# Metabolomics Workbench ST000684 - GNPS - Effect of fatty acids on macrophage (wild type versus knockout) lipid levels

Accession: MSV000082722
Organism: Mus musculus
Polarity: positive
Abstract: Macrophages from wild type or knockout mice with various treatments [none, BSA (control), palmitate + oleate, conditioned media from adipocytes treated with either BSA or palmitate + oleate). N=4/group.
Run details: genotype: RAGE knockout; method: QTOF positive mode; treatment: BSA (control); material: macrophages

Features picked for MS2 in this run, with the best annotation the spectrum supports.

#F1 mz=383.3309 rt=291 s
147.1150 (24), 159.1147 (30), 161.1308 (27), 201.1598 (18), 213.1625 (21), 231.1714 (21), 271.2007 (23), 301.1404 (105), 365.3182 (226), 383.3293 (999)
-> Composition C27H43O+; not identified further. Class: Steroids and steroid derivatives.
Fragment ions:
  383.3293: precursor
  365.3182: C27H41+ (H2O lost)
  213.1625: C16H21+
Chance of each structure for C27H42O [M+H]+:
  7-dehydrodesmosterol, CC(C)=CCCC(C)C1CCC2C3=CC=C4CC(O)CCC4(C)C3CCC21C, p=31%
  C=C(C)CC=CC(C)C1CCC2C3CC=C4CC(O)CCC4(C)C3CCC12C, p=18%
  CC(C)=CCCC(C)C1CCC2C3=CC=C4CCCC(O)C4(C)C3CCC21C, p=4%
  not listed, p=47%

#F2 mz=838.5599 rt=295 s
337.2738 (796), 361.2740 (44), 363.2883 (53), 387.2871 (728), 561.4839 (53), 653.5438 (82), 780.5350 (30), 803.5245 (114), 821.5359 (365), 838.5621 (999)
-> Composition C46H81NO10P+; not identified further. Class: Glycerophospholipids.
Fragment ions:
  838.5621: precursor
  821.5359: C46H78O10P+ (NH3 lost)
  803.5245: C46H76O9P+ (H2O + NH3 lost)
  561.4839: C36H65O4+
  387.2871: C25H39O3+
  363.2883: C23H39O3+
  361.2740: C23H37O3+
  337.2738: C21H37O3+

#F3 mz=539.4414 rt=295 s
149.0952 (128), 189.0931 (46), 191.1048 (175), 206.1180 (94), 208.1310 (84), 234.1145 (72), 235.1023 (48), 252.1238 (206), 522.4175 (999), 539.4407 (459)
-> Best ion formula, uncertain: C31H59N2O5+.
Fragment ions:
  539.4407: precursor
  522.4175: C31H56NO5+ (NH3 lost)
  252.1238: C13H18NO4+
  206.1180: C12H16NO2+
  149.0952: C10H13O+

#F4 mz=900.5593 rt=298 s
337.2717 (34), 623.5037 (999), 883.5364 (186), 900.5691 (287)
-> Likely formula C47H79O13P ([M+NH4]+, ion C47H83NO13P+). Class: Glycerophospholipids.
Fragment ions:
  883.5364: C47H80O13P+ (NH3 lost)

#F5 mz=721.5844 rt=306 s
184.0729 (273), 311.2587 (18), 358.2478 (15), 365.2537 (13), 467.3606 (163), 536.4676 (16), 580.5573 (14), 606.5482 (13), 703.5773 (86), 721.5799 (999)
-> Level 4: C39H81N2O7P | [M+H]+.
Fragment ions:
  721.5799: precursor
  703.5773: C39H80N2O6P+ (H2O lost)
  606.5482: C38H72NO4+
  467.3606: C23H52N2O5P+
  311.2587: C19H35O3+
  184.0729: C5H15NO4P+

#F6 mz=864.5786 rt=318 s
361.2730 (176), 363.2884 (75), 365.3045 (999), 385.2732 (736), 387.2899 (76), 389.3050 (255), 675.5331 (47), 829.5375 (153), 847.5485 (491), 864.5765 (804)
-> Best ion formula, uncertain: C48H83NO10P+.
Fragment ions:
  864.5765: precursor
  847.5485: C48H80O10P+ (NH3 lost)
  829.5375: C48H78O9P+ (H2O + NH3 lost)
  389.3050: C25H41O3+
  387.2899: C25H39O3+
  385.2732: C25H37O3+
  365.3045: C23H41O3+
  363.2884: C23H39O3+
  361.2730: C23H37O3+

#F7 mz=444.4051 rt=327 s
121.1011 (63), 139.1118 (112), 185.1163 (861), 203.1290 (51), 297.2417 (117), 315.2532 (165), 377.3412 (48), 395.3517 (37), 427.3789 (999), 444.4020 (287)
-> Composition C26H54NO4+; not identified further. Class: Fatty Acyls.
Fragment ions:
  444.4020: precursor
  427.3789: C26H51O4+ (NH3 lost)
  377.3412: C25H45O2+ (CH9NO2 lost)
  315.2532: C18H35O4+
  185.1163: C10H17O3+
  139.1118: C9H15O+
  121.1011: C9H13+

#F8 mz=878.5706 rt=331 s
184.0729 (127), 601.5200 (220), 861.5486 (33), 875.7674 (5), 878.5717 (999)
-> Composition C45H85NO13P+; not identified further. Class: Glycerophospholipids.
Fragment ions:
  878.5717: precursor
  861.5486: C45H82O13P+ (NH3 lost)
  601.5200: C39H69O4+
  184.0729: C5H15NO4P+

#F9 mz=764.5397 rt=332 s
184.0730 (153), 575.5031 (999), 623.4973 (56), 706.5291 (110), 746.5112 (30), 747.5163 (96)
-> Lipid: PG 34:2 (C40H75O10P, [M+NH4]+).
Fragment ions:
  747.5163: C40H76O10P+ (NH3 lost)
  623.4973: C34H72O7P+
  575.5031: C37H67O4+

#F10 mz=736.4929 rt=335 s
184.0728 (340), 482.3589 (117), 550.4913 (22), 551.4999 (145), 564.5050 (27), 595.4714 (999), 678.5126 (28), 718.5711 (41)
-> Composition C41H71NO8P+; not identified further. Class: Glycerophospholipids.
Fragment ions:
  595.4714: C39H63O4+
  551.4999: C35H67O4+
  482.3589: C24H53NO6P+
  184.0728: C5H15NO4P+

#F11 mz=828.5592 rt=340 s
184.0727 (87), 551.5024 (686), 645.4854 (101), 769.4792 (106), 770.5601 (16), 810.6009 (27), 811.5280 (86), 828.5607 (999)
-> Fragments are those of a phosphatidylinositol. Mass fits PI 32:0, C41H79O13P, as [M+NH4]+.
Fragment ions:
  828.5607: precursor
  811.5280: C41H80O13P+ (NH3 lost)
  645.4854: C36H70O7P+
  551.5024: C35H67O4+

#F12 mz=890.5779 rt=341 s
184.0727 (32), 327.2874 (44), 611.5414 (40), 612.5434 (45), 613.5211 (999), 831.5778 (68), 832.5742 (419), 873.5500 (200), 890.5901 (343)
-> Composition C46H85NO13P+; not identified further. Class: Glycerophospholipids.
Fragment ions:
  873.5500: C46H82O13P+ (NH3 lost)
  612.5434: C37H75NO3P+
  327.2874: C20H39O3+
